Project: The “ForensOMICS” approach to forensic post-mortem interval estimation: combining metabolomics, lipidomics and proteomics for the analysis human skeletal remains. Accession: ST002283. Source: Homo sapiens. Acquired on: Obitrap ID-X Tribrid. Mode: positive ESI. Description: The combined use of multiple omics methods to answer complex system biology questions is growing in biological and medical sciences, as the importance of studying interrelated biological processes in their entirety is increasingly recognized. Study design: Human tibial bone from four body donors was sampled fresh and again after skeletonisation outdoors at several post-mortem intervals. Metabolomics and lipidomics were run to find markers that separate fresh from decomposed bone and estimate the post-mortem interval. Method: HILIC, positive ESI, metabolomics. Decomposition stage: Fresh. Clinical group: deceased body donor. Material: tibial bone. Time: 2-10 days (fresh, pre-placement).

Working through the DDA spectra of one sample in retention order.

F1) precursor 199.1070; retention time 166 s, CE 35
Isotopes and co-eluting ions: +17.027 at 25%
mz: 199.107; abundance: 65; id: C9H15N2O3+ precursor
mz: 153.102; abundance: 54; id: C8H13N2O+
mz: 139.111; abundance: 34
mz: 100.075; abundance: 85; id: C5H10NO+
mz: 82.065; abundance: 46; id: C5H8N+
mz: 74.096; abundance: 262; id: C4H12N+
mz: 72.080; abundance: 1000; id: C4H10N+
mz: 72.044; abundance: 79; id: C3H6NO+
mz: 55.054; abundance: 242; id: C4H7+
ID: Ion formula C9H15N2O3+; adduct and structure open.

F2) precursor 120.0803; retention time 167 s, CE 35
mz: 120.080; abundance: 1000; id: C8H10N+ precursor
mz: 103.054; abundance: 640; id: C8H7+
mz: 97.039; abundance: 102
mz: 95.049; abundance: 328
mz: 93.069; abundance: 94; id: C7H9+
mz: 91.054; abundance: 157; id: C7H7+
ID: Ion formula C8H10N+; adduct and structure open. May be an in-source fragment.

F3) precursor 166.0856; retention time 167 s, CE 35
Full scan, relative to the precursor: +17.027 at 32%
mz: 166.086; abundance: 43; id: C9H12NO2+ precursor
mz: 120.080; abundance: 1000; id: C8H10N+
mz: 108.080; abundance: 37
mz: 103.054; abundance: 250; id: C8H7+
mz: 95.049; abundance: 31; id: C6H7O+
mz: 93.069; abundance: 43; id: C7H9+
mz: 79.054; abundance: 43; id: C6H7+
ID: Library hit: Phenylalanine; C9H11NO2; [M+H]+; c1cccc(CC(N)C(=O)O)c1.

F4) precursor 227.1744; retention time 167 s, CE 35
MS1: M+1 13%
mz: 227.175; abundance: 975; id: C12H23N2O2+ precursor
mz: 209.164; abundance: 367; id: C12H21N2O+
mz: 167.106; abundance: 102; id: C10H15O2+
mz: 166.122; abundance: 184; id: C10H16NO+
mz: 149.095; abundance: 180; id: C10H13O+
mz: 131.085; abundance: 61; id: C10H11+
mz: 128.070; abundance: 93; id: C6H10NO2+
mz: 114.091; abundance: 263; id: C6H12NO+
mz: 113.107; abundance: 104; id: C6H13N2+
mz: 108.080; abundance: 85; id: C7H10N+
mz: 107.085; abundance: 75; id: C8H11+
mz: 100.112; abundance: 1000; id: C6H14N+
mz: 96.080; abundance: 409; id: C6H10N+
mz: 91.054; abundance: 49; id: C7H7+
mz: 85.064; abundance: 359; id: C5H9O+
mz: 84.080; abundance: 89; id: C5H10N+
mz: 83.085; abundance: 72; id: C6H11+
mz: 79.054; abundance: 126; id: C6H7+
mz: 70.065; abundance: 54; id: C4H8N+
mz: 69.069; abundance: 158; id: C5H9+
mz: 56.049; abundance: 61; id: C3H6N+
mz: 55.054; abundance: 195; id: C4H7+
ID: Ion formula C12H23N2O2+; adduct and structure open.

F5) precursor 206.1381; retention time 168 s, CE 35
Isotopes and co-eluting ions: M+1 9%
mz: 206.138; abundance: 360; id: C9H20NO4+ precursor
mz: 188.127; abundance: 263; id: C9H18NO3+
mz: 170.117; abundance: 146; id: C9H16NO2+
mz: 103.075; abundance: 47; id: C5H11O2+ (*C(O)C(C)(C)CO)
mz: 102.054; abundance: 202; id: C4H8NO2+ (*C(=O)NCCCO)
mz: 95.049; abundance: 93; id: C6H7O+
mz: 85.064; abundance: 71; id: C5H9O+
mz: 84.044; abundance: 62; id: C4H6NO+
mz: 76.075; abundance: 1000; id: C3H10NO+
mz: 74.023; abundance: 140; id: C2H4NO2+
mz: 69.070; abundance: 61; id: C5H9+
mz: 67.054; abundance: 104; id: C5H7+
mz: 59.049; abundance: 78; id: C3H7O+
mz: 58.065; abundance: 344; id: C3H8N+
mz: 57.070; abundance: 64; id: C4H9+
mz: 56.013; abundance: 58; id: C2H2NO+
ID: C9H19NO4, seen as [M+H]+. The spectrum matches Dexpanthenol, CC(C)(CO)C(O)C(=O)NCCCO (MSI level 2). (Fatty Acyls)
